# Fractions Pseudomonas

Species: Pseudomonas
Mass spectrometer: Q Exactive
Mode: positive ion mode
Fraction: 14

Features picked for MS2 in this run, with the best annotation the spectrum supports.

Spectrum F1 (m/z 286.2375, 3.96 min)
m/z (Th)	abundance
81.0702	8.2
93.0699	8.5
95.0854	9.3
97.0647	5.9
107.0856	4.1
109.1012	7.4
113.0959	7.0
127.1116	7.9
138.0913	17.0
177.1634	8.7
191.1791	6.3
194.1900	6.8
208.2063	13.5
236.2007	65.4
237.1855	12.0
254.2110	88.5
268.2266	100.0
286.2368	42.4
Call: C16H32NO3+; most likely C16H31NO3 as [M+H]+. No structure assigned.
Peak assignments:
81.0702 C6H9+
93.0699 C7H9+
95.0854 C7H11+
97.0647 C6H9O+
107.0856 C8H11+
109.1012 C8H13+
113.0959 C7H13O+
127.1116 C8H15O+
138.0913 C8H12NO+
177.1634 C13H21+
191.1791 C14H23+ (C2H9NO3 lost)
194.1900 C13H24N+ (C3H8O3 lost)
208.2063 C14H26N+ (C2H6O3 lost)
236.2007 C15H26NO+ (CH6O2 lost)
237.1855 C15H25O2+ (CH7NO lost)
254.2110 C15H28NO2+ (CH4O lost)
268.2266 C16H30NO2+ (H2O lost)
286.2368 C16H32NO3+ (precursor)

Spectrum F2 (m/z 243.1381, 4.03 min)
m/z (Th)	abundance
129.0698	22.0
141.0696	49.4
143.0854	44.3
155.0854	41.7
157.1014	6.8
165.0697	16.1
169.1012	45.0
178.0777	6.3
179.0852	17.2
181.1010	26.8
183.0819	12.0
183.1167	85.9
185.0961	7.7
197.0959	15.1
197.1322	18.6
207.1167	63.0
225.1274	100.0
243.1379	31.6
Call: Composition C16H19O2+; not identified further.
Peak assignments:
129.0698 C10H9+
141.0696 C11H9+
143.0854 C11H11+
155.0854 C12H11+ (C4H8O2 lost)
157.1014 C12H13+ (C4H6O2 lost)
165.0697 C13H9+ (C3H10O2 lost)
169.1012 C13H13+ (C3H6O2 lost)
179.0852 C14H11+ (C2H8O2 lost)
181.1010 C14H13+ (C2H6O2 lost)
183.1167 C14H15+ (C2H4O2 lost)
185.0961 C13H13O+ (C3H6O lost)
197.0959 C14H13O+ (C2H6O lost)
197.1322 C15H17+ (CH2O2 lost)
207.1167 C16H15+ (2 H2O lost)
225.1274 C16H17O+ (H2O lost)
243.1379 C16H19O2+ (precursor)

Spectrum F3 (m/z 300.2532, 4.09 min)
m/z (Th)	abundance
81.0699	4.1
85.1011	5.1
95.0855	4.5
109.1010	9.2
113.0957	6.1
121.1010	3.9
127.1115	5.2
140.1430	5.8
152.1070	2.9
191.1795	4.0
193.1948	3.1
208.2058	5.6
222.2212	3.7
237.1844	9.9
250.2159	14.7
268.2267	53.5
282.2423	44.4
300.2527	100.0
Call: C17H34NO3+; most likely C17H33NO3 as [M+H]+. No structure assigned.
Peak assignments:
81.0699 C6H9+
85.1011 C6H13+
95.0855 C7H11+
109.1010 C8H13+
113.0957 C7H13O+
121.1010 C9H13+
127.1115 C8H15O+
140.1430 C9H18N+
152.1070 C9H14NO+
191.1795 C14H23+
193.1948 C14H25+
208.2058 C14H26N+ (C3H8O3 lost)
222.2212 C15H28N+ (C2H6O3 lost)
237.1844 C15H25O2+ (C2H9NO lost)
250.2159 C16H28NO+ (CH6O2 lost)
268.2267 C16H30NO2+ (CH4O lost)
282.2423 C17H32NO2+ (H2O lost)
300.2527 C17H34NO3+ (precursor)

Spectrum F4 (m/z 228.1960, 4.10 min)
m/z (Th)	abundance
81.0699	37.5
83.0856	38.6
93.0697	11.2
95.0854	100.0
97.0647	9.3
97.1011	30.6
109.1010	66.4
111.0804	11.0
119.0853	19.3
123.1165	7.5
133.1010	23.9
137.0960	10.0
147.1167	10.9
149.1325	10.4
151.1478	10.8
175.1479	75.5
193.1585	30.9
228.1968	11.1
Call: Composition C13H26NO2+; not identified further.
Peak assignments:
81.0699 C6H9+
83.0856 C6H11+
93.0697 C7H9+
95.0854 C7H11+
97.0647 C6H9O+
97.1011 C7H13+
109.1010 C8H13+
111.0804 C7H11O+
119.0853 C9H11+
123.1165 C9H15+
133.1010 C10H13+ (C3H13NO2 lost)
147.1167 C11H15+ (C2H11NO2 lost)
149.1325 C11H17+ (C2H9NO2 lost)
151.1478 C11H19+ (C2H7NO2 lost)
175.1479 C13H19+ (2 H2O + NH3 lost)
193.1585 C13H21O+ (H2O + NH3 lost)
228.1968 C13H26NO2+ (precursor)

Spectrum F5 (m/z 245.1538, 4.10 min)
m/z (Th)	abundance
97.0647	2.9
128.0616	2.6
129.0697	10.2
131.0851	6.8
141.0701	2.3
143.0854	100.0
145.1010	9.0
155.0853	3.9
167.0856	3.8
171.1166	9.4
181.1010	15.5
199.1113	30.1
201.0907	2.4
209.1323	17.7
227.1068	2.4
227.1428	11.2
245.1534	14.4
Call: Composition C16H21O2+; not identified further.
Peak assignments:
129.0697 C10H9+
131.0851 C10H11+
143.0854 C11H11+
145.1010 C11H13+
171.1166 C13H15+ (C3H6O2 lost)
181.1010 C14H13+ (C2H8O2 lost)
199.1113 C14H15O+ (C2H6O lost)
209.1323 C16H17+ (2 H2O lost)
227.1428 C16H19O+ (H2O lost)
245.1534 C16H21O2+ (precursor)

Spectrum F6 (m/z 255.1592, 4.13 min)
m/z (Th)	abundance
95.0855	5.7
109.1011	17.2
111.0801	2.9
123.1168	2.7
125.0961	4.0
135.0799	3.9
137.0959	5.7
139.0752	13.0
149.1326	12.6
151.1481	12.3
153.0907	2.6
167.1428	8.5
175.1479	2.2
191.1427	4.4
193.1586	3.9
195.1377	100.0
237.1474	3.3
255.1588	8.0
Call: Composition C14H23O4+; not identified further.
Peak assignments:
95.0855 C7H11+
109.1011 C8H13+
125.0961 C8H13O+
137.0959 C9H13O+
139.0752 C8H11O2+
149.1326 C11H17+
151.1481 C11H19+
167.1428 C11H19O+ (C3H4O3 lost)
191.1427 C13H19O+ (CH2O2 + H2O lost)
195.1377 C12H19O2+ (C2H4O2 lost)
255.1588 C14H23O4+ (precursor)

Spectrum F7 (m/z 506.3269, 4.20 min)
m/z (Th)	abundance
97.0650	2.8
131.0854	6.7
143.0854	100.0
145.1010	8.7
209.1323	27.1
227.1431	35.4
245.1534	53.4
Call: Composition C32H44NO4+; not identified further.
Peak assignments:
131.0854 C10H11+
143.0854 C11H11+
145.1010 C11H13+
209.1323 C16H17+
227.1431 C16H19O+
245.1534 C16H21O2+

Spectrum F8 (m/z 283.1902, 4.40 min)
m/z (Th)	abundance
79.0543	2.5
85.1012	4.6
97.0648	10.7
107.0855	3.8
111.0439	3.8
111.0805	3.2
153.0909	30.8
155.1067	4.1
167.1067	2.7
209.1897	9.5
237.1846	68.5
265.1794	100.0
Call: C16H27O4+; most likely C16H26O4 as [M+H]+. No structure assigned.
Peak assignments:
85.1012 C6H13+
97.0648 C6H9O+
153.0909 C9H13O2+
155.1067 C9H15O2+
209.1897 C14H25O+ (C2H2O3 lost)
237.1846 C15H25O2+ (CH2O2 lost)
265.1794 C16H25O3+ (H2O lost)

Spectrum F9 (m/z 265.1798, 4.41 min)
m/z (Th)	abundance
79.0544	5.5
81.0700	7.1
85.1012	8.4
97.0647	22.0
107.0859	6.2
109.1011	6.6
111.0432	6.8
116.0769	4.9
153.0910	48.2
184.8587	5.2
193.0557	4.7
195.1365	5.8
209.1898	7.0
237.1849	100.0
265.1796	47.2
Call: Composition C16H25O3+; not identified further.
Peak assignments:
79.0544 C6H7+
81.0700 C6H9+
85.1012 C6H13+
97.0647 C6H9O+
107.0859 C8H11+
109.1011 C8H13+
111.0432 C6H7O2+
153.0910 C9H13O2+
209.1898 C14H25O+ (C2O2 lost)
237.1849 C15H25O2+ (CO lost)
265.1796 C16H25O3+ (precursor)

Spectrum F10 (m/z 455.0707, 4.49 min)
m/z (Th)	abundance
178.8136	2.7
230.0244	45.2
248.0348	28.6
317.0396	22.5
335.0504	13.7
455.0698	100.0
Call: C20H20N2NaO5S2+; most likely C20H20N2O5S2 as [M+Na]+. No structure assigned. This ion alone may not settle the call.

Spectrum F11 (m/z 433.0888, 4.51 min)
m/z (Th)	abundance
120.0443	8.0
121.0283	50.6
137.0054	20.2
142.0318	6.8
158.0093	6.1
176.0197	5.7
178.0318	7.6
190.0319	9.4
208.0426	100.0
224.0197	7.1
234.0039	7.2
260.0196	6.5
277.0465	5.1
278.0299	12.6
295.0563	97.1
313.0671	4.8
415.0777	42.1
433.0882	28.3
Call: C20H21N2O5S2+; most likely C20H20N2O5S2 as [M+H]+. No structure assigned.
Peak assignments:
120.0443 C7H6NO+
121.0283 C7H5O2+
137.0054 C7H5OS+
142.0318 C6H8NOS+
158.0093 C6H8NS2+
176.0197 C6H10NOS2+
178.0318 C9H8NOS+
190.0319 C10H8NOS+
208.0426 C10H10NO2S+
224.0197 C10H10NOS2+
234.0039 C11H8NOS2+
260.0196 C13H10NOS2+
277.0465 C13H13N2OS2+
278.0299 C13H12NO2S2+
295.0563 C13H15N2O2S2+
313.0671 C13H17N2O3S2+
415.0777 C20H19N2O4S2+ (H2O lost)
433.0882 C20H21N2O5S2+ (precursor)

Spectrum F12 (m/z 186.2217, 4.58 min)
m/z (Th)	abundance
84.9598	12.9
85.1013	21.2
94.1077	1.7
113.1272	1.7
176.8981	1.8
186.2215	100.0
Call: Composition C12H28N+; not identified further.
Peak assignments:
85.1013 C6H13+
186.2215 C12H28N+ (precursor)

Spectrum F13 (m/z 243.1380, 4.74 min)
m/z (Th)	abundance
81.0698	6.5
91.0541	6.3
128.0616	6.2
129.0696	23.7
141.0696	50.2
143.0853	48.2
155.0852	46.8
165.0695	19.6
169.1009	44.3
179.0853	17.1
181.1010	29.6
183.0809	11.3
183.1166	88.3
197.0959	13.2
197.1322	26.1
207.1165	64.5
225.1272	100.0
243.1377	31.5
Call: Composition C16H19O2+; not identified further.
Candidates, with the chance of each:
6-[2-[(E)-3-hydroxybut-1-enyl]phenyl]hex-5-enoic acid, CC(O)C=Cc1ccccc1C=CCCCC(=O)O as [M+H-H2O]+ (0.38)
O=C1CCC2(O1)C1CCC2Cc2ccccc2C1 as [M+H]+ (0.04)
O=C(O)CCC1(O)C2CCC1Cc1ccccc1C2 as [M+H-H2O]+ (0.03)
none of these (0.55)
Peak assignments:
81.0698 C6H9+
91.0541 C7H7+
129.0696 C10H9+
141.0696 C11H9+
143.0853 C11H11+
155.0852 C12H11+ (C4H8O2 lost)
165.0695 C13H9+ (C3H10O2 lost)
169.1009 C13H13+ (C3H6O2 lost)
179.0853 C14H11+ (C2H8O2 lost)
181.1010 C14H13+ (C2H6O2 lost)
183.0809 C13H11O+ (C3H8O lost)
183.1166 C14H15+ (C2H4O2 lost)
197.0959 C14H13O+ (C2H6O lost)
197.1322 C15H17+ (CH2O2 lost)
207.1165 C16H15+ (2 H2O lost)
225.1272 C16H17O+ (H2O lost)
243.1377 C16H19O2+ (precursor)

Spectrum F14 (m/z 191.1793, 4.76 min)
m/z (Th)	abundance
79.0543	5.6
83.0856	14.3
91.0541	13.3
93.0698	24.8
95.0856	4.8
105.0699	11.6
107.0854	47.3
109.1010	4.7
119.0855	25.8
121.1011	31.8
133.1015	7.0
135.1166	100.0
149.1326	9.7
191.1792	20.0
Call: Composition C14H23+; not identified further. May be an in-source fragment.
Peak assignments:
79.0543 C6H7+
83.0856 C6H11+
91.0541 C7H7+
93.0698 C7H9+ (C7H14 lost)
95.0856 C7H11+ (C7H12 lost)
105.0699 C8H9+ (C6H14 lost)
107.0854 C8H11+ (C6H12 lost)
109.1010 C8H13+ (C6H10 lost)
119.0855 C9H11+ (C5H12 lost)
121.1011 C9H13+ (C5H10 lost)
133.1015 C10H13+ (C4H10 lost)
135.1166 C10H15+ (C4H8 lost)
149.1326 C11H17+ (C3H6 lost)
191.1792 C14H23+ (precursor)

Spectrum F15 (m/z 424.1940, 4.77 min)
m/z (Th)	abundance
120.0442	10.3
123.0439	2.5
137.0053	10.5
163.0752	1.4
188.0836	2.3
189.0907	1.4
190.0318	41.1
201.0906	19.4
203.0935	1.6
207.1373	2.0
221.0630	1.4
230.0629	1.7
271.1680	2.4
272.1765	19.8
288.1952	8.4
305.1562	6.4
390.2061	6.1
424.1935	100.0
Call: Ion C25H30NO3S+; neutral C25H29NO3S, RDBE 12; structure open.
Peak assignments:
120.0442 C7H6NO+
123.0439 C7H7O2+
137.0053 C7H5OS+
190.0318 C10H8NOS+
201.0906 C13H13O2+
207.1373 C13H19O2+
230.0629 C13H12NOS+
271.1680 C18H23O2+
272.1765 C18H24O2+•
288.1952 C18H26NO2+
305.1562 C18H25O2S+
390.2061 C25H28NO3+ (H2S lost)
424.1935 C25H30NO3S+ (precursor)

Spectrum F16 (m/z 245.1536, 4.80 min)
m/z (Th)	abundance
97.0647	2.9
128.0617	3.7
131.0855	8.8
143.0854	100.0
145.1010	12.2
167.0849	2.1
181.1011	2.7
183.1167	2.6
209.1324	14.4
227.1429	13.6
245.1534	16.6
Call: Composition C16H21O2+; not identified further.
Peak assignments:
131.0855 C10H11+
143.0854 C11H11+
145.1010 C11H13+
209.1324 C16H17+ (2 H2O lost)
227.1429 C16H19O+ (H2O lost)
245.1534 C16H21O2+ (precursor)

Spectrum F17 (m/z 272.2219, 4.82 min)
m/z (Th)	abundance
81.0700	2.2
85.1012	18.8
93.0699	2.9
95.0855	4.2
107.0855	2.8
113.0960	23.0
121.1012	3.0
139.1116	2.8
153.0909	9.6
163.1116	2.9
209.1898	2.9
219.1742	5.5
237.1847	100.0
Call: C15H30NO3+; most likely C15H26O3 as [M+NH4]+. No structure assigned.
Peak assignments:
85.1012 C6H13+
95.0855 C7H11+
113.0960 C7H13O+
219.1742 C15H23O+ (2 H2O + NH3 lost)
237.1847 C15H25O2+ (H2O + NH3 lost)

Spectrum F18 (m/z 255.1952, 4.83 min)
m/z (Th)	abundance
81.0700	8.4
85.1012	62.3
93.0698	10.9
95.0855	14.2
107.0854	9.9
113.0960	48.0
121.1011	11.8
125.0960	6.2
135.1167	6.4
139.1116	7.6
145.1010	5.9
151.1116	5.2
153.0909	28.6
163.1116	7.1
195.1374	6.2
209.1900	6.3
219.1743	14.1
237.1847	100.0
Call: Composition C15H27O3+; not identified further.
Peak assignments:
81.0700 C6H9+
85.1012 C6H13+
93.0698 C7H9+
95.0855 C7H11+
107.0854 C8H11+
113.0960 C7H13O+
121.1011 C9H13+
125.0960 C8H13O+
135.1167 C10H15+
139.1116 C9H15O+
151.1116 C10H15O+
153.0909 C9H13O2+
195.1374 C12H19O2+ (C3H8O lost)
209.1900 C14H25O+ (CH2O2 lost)
219.1743 C15H23O+ (2 H2O lost)
237.1847 C15H25O2+ (H2O lost)

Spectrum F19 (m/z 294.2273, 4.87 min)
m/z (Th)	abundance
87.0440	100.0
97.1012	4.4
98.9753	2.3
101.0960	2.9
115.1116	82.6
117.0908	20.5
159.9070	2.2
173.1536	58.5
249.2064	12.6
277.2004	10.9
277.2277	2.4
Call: C14H32NO5+; most likely C14H28O5 as [M+NH4]+. No structure assigned.
Candidates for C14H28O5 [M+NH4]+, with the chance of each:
2-[2-(2-butoxypropoxy)propoxy]propyl formate, CCCCOC(C)COC(C)COC(C)COC=O (0.09)
CCCCOCC(C)OCC(C)OCC(C)OC=O (in silico) (0.07)
CCCCOCCCOCCCOCCCOC=O (in silico) (0.03)
2-[2-(2-butan-2-yloxypropoxy)propoxy]propyl formate, CCC(C)OC(C)COC(C)COC(C)COC=O (0.03)
none of these (0.78)
Peak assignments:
87.0440 C4H7O2+
97.1012 C7H13+
115.1116 C7H15O+
117.0908 C6H13O2+
173.1536 C10H21O2+
249.2064 C13H29O4+ (CH3NO lost)
277.2004 C14H29O5+ (NH3 lost)

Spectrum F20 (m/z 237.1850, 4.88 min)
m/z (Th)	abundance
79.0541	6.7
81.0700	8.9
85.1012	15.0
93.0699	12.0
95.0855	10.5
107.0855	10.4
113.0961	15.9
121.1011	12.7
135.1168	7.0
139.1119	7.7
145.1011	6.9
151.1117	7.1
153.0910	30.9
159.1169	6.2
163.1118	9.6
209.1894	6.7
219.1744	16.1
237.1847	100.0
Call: Composition C15H25O2+; not identified further.
Peak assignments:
79.0541 C6H7+
81.0700 C6H9+
85.1012 C6H13+
93.0699 C7H9+
95.0855 C7H11+
107.0855 C8H11+
113.0961 C7H13O+
121.1011 C9H13+
135.1168 C10H15+
139.1119 C9H15O+ (C6H10O lost)
151.1117 C10H15O+ (C5H10O lost)
153.0910 C9H13O2+ (C6H12 lost)
159.1169 C12H15+ (C3H10O2 lost)
163.1118 C11H15O+ (C4H10O lost)
209.1894 C14H25O+ (CO lost)
219.1744 C15H23O+ (H2O lost)
237.1847 C15H25O2+ (precursor)

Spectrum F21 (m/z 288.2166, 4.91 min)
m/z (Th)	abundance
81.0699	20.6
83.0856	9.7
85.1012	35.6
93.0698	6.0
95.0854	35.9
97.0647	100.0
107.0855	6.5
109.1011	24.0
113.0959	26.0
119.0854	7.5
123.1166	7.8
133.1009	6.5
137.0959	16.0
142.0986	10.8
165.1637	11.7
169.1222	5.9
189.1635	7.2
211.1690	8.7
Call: C15H30NO4+; most likely C15H26O4 as [M+NH4]+. No structure assigned.
Peak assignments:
81.0699 C6H9+
83.0856 C6H11+
85.1012 C6H13+
93.0698 C7H9+
95.0854 C7H11+
97.0647 C6H9O+
107.0855 C8H11+
109.1011 C8H13+
113.0959 C7H13O+
119.0854 C9H11+
123.1166 C9H15+
133.1009 C10H13+
137.0959 C9H13O+
165.1637 C12H21+
169.1222 C10H17O2+
189.1635 C14H21+ (CH9NO4 lost)
211.1690 C13H23O2+ (C2H7NO2 lost)

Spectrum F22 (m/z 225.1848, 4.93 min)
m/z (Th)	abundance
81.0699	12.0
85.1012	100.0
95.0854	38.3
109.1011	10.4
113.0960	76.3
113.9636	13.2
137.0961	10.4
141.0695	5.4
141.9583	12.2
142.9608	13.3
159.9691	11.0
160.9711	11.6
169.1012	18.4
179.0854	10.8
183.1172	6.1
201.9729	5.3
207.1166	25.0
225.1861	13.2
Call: Composition C14H25O2+; not identified further.
Peak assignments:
81.0699 C6H9+
85.1012 C6H13+
95.0854 C7H11+
109.1011 C8H13+
113.0960 C7H13O+
137.0961 C9H13O+ (C5H12O lost)
225.1861 C14H25O2+ (precursor)

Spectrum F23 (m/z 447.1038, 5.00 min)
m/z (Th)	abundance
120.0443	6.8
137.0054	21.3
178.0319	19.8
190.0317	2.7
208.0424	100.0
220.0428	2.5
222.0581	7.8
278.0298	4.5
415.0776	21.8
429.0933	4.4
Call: C21H23N2O5S2+; most likely C21H22N2O5S2 as [M+H]+. No structure assigned.
Peak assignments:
120.0443 C7H6NO+
137.0054 C7H5OS+
178.0319 C9H8NOS+
208.0424 C10H10NO2S+
222.0581 C11H12NO2S+
278.0298 C13H12NO2S2+
415.0776 C20H19N2O4S2+ (CH4O lost)
429.0933 C21H21N2O4S2+ (H2O lost)

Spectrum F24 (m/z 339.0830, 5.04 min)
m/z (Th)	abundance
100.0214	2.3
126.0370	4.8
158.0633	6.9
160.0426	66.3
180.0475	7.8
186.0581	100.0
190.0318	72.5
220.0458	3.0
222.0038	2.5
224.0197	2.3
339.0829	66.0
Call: Formula C15H18N2O3S2, ion [M+H]+. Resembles Pyochelin Methyl Ester (COC(=O)C1CSC(C2CSC(c3ccccc3O)=N2)N1C) but not peak for peak; possibly an isomer.
Peak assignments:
100.0214 C4H6NS+
126.0370 C6H8NS+
158.0633 C7H12NOS+
160.0426 C6H10NO2S+
180.0475 C9H10NOS+
186.0581 C8H12NO2S+
190.0318 C10H8NOS+
222.0038 C10H8NOS2+
339.0829 C15H19N2O3S2+ (precursor)

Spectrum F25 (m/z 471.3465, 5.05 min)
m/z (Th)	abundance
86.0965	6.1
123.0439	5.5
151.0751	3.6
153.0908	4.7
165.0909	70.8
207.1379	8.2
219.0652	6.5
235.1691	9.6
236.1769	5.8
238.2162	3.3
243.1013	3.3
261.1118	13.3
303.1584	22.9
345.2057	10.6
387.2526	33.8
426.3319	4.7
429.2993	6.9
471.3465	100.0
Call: Composition C30H47O4+; not identified further.
Peak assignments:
123.0439 C7H7O2+
151.0751 C9H11O2+
153.0908 C9H13O2+
165.0909 C10H13O2+
207.1379 C13H19O2+
219.0652 C12H11O4+
235.1691 C15H23O2+
243.1013 C15H15O3+
261.1118 C15H17O4+
303.1584 C18H23O4+
345.2057 C21H29O4+
387.2526 C24H35O4+ (C6H12 lost)
429.2993 C27H41O4+ (C3H6 lost)
471.3465 C30H47O4+ (precursor)

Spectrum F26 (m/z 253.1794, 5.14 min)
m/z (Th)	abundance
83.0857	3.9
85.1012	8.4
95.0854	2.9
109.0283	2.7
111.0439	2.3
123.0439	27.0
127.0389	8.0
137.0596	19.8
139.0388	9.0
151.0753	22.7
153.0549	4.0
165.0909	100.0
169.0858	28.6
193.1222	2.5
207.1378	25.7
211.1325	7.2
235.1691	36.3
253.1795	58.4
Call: C15H25O3+; most likely C15H24O3 as [M+H]+. No structure assigned.
Peak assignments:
85.1012 C6H13+
123.0439 C7H7O2+
127.0389 C6H7O3+
137.0596 C8H9O2+
139.0388 C7H7O3+
151.0753 C9H11O2+
153.0549 C8H9O3+
165.0909 C10H13O2+ (C5H12O lost)
169.0858 C9H13O3+ (C6H12 lost)
207.1378 C13H19O2+ (C2H6O lost)
211.1325 C12H19O3+ (C3H6 lost)
235.1691 C15H23O2+ (H2O lost)
253.1795 C15H25O3+ (precursor)

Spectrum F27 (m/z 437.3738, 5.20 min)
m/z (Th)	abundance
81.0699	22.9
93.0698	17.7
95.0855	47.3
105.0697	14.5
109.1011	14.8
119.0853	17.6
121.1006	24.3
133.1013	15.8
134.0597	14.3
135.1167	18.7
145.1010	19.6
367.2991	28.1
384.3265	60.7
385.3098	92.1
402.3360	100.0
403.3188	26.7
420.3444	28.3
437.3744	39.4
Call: Level 4: C26H48N2O3 | [M+H]+.
Peak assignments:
81.0699 C6H9+
93.0698 C7H9+
95.0855 C7H11+
105.0697 C8H9+
109.1011 C8H13+
119.0853 C9H11+
121.1006 C9H13+
133.1013 C10H13+
134.0597 C8H8NO+
135.1167 C10H15+
145.1010 C11H13+
384.3265 C26H42NO+ (2 H2O + NH3 lost)
402.3360 C26H44NO2+ (H2O + NH3 lost)
437.3744 C26H49N2O3+ (precursor)

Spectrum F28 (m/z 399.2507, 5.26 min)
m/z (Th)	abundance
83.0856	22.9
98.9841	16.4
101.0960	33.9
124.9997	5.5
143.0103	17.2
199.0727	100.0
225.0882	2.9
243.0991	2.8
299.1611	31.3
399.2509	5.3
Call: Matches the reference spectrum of Tri(butoxyethyl)phosphate. Formula C18H39O7P, ion [M+H]+, structure CCCCOCCOP(=O)(OCCOCCCC)OCCOCCCC. No standard was run, so an isomer is possible.
Peak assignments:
83.0856 C6H11+
98.9841 H4O4P+
101.0960 C6H13O+ (piece *CCOCCCC)
124.9997 C2H6O4P+
143.0103 C2H8O5P+
199.0727 C6H16O5P+
225.0882 C8H18O5P+
243.0991 C8H20O6P+
299.1611 C12H28O6P+ (piece *OP(=O)(OCCOCCCC)OCCOCCCC)
399.2509 C18H40O7P+ (precursor)

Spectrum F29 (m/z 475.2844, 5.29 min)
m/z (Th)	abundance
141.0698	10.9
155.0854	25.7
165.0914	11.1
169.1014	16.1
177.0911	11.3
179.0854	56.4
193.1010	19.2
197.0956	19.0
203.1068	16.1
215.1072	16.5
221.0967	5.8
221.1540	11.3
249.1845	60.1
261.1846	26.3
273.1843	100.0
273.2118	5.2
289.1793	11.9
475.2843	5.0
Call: Tentative composition C31H39O4+. This ion alone may not settle the call.
Peak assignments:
141.0698 C11H9+
155.0854 C12H11+
165.0914 C10H13O2+
169.1014 C13H13+
177.0911 C11H13O2+
179.0854 C14H11+
193.1010 C15H13+
197.0956 C14H13O+
203.1068 C13H15O2+
215.1072 C14H15O2+
221.0967 C16H13O+
221.1540 C14H21O2+
249.1845 C16H25O2+
261.1846 C17H25O2+
273.1843 C18H25O2+
289.1793 C18H25O3+
475.2843 C31H39O4+ (precursor)
